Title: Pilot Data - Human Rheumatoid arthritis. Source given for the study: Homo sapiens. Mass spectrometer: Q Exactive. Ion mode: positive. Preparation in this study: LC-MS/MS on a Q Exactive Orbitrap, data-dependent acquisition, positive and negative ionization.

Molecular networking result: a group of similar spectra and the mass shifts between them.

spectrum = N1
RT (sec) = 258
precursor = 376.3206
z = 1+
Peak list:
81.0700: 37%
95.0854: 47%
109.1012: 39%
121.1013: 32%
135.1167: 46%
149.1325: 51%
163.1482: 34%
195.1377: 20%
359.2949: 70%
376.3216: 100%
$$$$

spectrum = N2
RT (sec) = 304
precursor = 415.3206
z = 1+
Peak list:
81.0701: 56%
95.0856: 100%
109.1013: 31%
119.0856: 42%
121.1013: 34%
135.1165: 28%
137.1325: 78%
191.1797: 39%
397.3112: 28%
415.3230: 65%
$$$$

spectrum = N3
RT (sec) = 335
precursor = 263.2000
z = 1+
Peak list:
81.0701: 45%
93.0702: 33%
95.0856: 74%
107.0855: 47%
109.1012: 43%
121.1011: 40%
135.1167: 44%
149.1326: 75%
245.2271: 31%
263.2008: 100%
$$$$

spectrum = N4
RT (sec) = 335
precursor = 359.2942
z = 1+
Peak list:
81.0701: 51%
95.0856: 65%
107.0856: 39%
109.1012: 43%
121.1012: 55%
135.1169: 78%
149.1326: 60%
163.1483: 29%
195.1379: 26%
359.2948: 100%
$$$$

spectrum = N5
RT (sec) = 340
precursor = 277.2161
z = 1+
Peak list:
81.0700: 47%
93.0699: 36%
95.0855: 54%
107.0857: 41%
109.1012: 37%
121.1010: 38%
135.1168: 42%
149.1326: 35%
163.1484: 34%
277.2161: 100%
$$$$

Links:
N4 = N5 +C6H10 (82.0781)
N1 = N4 +H3N (17.0265)
N2 = N4 +C3H4O (56.0265)
N5 = N3 +CH2 (14.0160)

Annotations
N4: [M+H-H2O]+ of Lithocholic acid (C24H40O3); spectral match. CC(CCC(=O)O)C1CCC2C3CCC4CC(O)CCC4(C)C3CCC12C
N5: The ion is C18H29O2+.
N1: The ion is C24H42NO2+. Confidence 1.00.
N2: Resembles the [M+H-H2O]+ spectrum of Lithocholic acid (CC(CCC(=O)O)C1CCC2C3CCC4CC(O)CCC4(C)C3CCC12C, m/z 359.2945); the precursor differs by +C3H4O. Ion formula C27H43O3+. Treat the relationship as a lead only.
N3: The ion is C17H27O2+.
